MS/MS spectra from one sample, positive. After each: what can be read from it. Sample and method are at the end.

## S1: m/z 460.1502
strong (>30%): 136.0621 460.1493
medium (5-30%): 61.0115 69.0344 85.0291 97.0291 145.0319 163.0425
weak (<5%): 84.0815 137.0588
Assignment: C17H26N5O8S+; most likely C17H25N5O8S as [M+H]+. No structure assigned. (p = 0.92). It comes off at 1.8 min.
Candidates for C17H25N5O8S [M+H]+, with the chance of each: CSCC1OC(n2cnc3c(N)ncnc32)C(O)C1OC1OC(CO)C(O)C(O)C1O (in silico) (5%); CSCC1OC(n2cnc3c(N)ncnc32)C(OC2OC(CO)C(O)C(O)C2O)C1O (in silico) (5%); not listed (90%)

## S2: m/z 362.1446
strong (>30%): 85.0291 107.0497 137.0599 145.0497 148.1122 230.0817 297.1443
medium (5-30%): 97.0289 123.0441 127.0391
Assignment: Ion formula C15H24NO9+; adduct and structure open. (p = 1.00). It comes off at 1.9 min.

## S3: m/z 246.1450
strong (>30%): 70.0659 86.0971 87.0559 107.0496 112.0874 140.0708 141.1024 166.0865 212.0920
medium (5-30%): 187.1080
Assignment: C10H20N3O4+; most likely C10H19N3O4 as [M+H]+. No structure assigned. (p = 0.99). It comes off at 1.8 min.
Candidates for C10H19N3O4 [M+H]+, with the chance of each: Asparaginyl-Isoleucine, CCC(C)C(NC(=O)C(N)CC(N)=O)C(=O)O (7%); Asn-Leu, CC(C)CC(NC(=O)C(N)CC(N)=O)C(=O)O (6%); not listed (87%)

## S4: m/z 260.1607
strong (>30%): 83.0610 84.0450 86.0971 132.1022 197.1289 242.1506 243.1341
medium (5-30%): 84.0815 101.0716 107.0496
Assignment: C11H22N3O4+; most likely C11H21N3O4 as [M+H]+. No structure assigned. Likely class: Carboxylic acids and derivatives. (p = 0.97). It comes off at 1.8 min.
Candidates for C11H21N3O4 [M+H]+, with the chance of each: Gln-Ile, CCC(C)C(NC(=O)C(N)CCC(N)=O)C(=O)O (10%); Gln-Leu, CC(C)CC(NC(=O)C(N)CCC(N)=O)C(=O)O (6%); not listed (84%)

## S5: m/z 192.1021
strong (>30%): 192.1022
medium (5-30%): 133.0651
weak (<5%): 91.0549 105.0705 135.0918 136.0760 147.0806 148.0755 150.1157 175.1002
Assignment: Ion formula C11H14NO2+; adduct and structure open. (p = 0.96). It comes off at 1.8 min.

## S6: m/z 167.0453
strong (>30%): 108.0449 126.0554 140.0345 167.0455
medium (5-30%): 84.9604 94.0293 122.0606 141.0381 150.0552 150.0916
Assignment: C7H7N2O3+; most likely C7H6N2O3 as [M+H]+. No structure assigned. (p = 0.98). It comes off at 1.8 min.

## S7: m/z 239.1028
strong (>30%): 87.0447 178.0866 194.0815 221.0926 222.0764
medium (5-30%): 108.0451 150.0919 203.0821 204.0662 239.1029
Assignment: Ion formula C11H15N2O4+; adduct and structure open. (p = 0.99). It comes off at 1.9 min.

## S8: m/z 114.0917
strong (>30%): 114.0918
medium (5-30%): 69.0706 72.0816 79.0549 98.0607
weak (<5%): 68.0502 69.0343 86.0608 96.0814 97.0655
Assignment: Ion formula C6H12NO+; adduct and structure open. (p = 1.00). It comes off at 1.8 min.
Candidates, with the chance of each: Caprolactam, OC1=NCCCCC1 as [M+H]+ (19%); Aminocaproic acid, NCCCCCC(=O)O as [M+H-H2O]+ (13%); Leucine, CC(C)CC(N)C(=O)O as [M+H-H2O]+ (7%); not listed (61%)

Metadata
Source: Cyrtopodium glutiniferum
Mass spectrometer: Q Exactive Plus
Preparation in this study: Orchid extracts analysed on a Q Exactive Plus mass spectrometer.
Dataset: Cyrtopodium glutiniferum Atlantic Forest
